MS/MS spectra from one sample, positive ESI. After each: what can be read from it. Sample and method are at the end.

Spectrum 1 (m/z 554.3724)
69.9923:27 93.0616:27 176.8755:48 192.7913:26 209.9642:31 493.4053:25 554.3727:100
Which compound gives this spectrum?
No confident match or formula. Retention 20.0 min. Energy setting: 35.

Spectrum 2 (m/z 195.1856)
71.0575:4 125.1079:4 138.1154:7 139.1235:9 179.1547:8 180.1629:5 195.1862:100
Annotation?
Composition C12H23N2+; not identified further. Retention 19.9 min. Energy setting: 35.
Assigned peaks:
195.1862 precursor
179.1547 C11H19N2+ (CH4 lost)
139.1235 C8H15N2+ (C4H8 lost)
125.1079 C7H13N2+ (C5H10 lost)

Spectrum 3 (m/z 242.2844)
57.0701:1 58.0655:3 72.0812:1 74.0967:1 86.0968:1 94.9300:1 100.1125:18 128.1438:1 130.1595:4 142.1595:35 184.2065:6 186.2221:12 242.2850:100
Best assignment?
[M]+, C16H36N, C(CCC)[N+](CCCC)(CCCC)CCCC, Tetrabutylammonium [level 2]. Retention 20.3 min. Energy setting: 35.
Assigned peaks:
242.2850 precursor
186.2221 C12H28N+ (C4H8 lost)
184.2065 C12H26N+ (C4H10 lost)
142.1595 C9H20N+
130.1595 C8H20N+
128.1438 C8H18N+
100.1125 C6H14N+
74.0967 C4H12N+

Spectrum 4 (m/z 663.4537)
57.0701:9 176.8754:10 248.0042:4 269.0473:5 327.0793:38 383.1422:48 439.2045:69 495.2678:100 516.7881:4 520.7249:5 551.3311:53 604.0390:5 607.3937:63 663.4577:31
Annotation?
Composition C42H64O4P+; not identified further. Retention 19.9 min. Energy setting: 35.
Assigned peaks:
663.4577 precursor
607.3937 C38H56O4P+ (C4H8 lost)
551.3311 C34H48O4P+
495.2678 C30H40O4P+
439.2045 C26H32O4P+
383.1422 C22H24O4P+
327.0793 C18H16O4P+
57.0701 C4H9+

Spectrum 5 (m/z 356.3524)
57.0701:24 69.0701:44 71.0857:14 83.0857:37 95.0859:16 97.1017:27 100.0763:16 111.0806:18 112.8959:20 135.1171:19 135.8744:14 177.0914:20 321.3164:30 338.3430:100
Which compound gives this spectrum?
C22H46NO2+; most likely C22H45NO2 as [M+H]+. No structure assigned. Retention 19.7 min. Energy setting: 35.
Assigned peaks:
338.3430 C22H44NO+ (H2O lost)
321.3164 C22H41O+ (H2O + NH3 lost)
135.1171 C10H15+
111.0806 C7H11O+
100.0763 C5H10NO+
97.1017 C7H13+
95.0859 C7H11+
83.0857 C6H11+
71.0857 C5H11+
69.0701 C5H9+
57.0701 C4H9+

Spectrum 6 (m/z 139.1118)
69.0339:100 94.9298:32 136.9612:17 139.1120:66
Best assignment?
Composition C9H15O+; not identified further. Retention 20.6 min. Energy setting: 35.
Assigned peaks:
139.1120 precursor
69.0339 C4H5O+ (C5H10 lost)
Structure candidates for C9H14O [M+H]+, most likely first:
Isophorone, CC1=CC(=O)CC(C)(C)C1: 34%
not listed: 66%

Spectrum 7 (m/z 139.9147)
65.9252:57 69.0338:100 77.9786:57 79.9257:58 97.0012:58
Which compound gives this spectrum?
Not annotated. Retention 20.5 min. Energy setting: 35.

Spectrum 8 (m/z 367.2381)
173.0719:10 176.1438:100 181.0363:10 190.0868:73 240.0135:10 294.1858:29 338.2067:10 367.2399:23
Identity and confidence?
[M+H]+ of C23H30N2O2: 2-Benzyl-2-dimethylamino-1-(4-morpholinophenyl)-1-butanone, CCC(Cc1ccccc1)(C(=O)c1ccc(N2CCOCC2)cc1)N(C)C. Retention 19.7 min. Energy setting: 35.
Assigned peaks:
367.2399 precursor
294.1858 C20H24NO+ (C3H7NO lost)
190.0868 C11H12NO2+ (piece *C(=O)c1ccc(N2CCOCC2)cc1)
176.1438 C12H18N+ (piece *C(CC)(Cc1ccccc1)N(C)C)
173.0719 C10H9N2O+
Structure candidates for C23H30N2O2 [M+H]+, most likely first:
2-Benzyl-2-dimethylamino-1-(4-morpholinophenyl)-1-butanone, CCC(Cc1ccccc1)(C(=O)c1ccc(N2CCOCC2)cc1)N(C)C: 90%
not listed: 10%

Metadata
Sample origin: Vibrio cholerae
Mass spectrometer: Thermo Fusion Orbitrap
Genotype: wild type
Strain: N16961 background
Method: hilic pos
Material: bacterial cells
Sample metadata: sample source: Bacterial origin
Dataset: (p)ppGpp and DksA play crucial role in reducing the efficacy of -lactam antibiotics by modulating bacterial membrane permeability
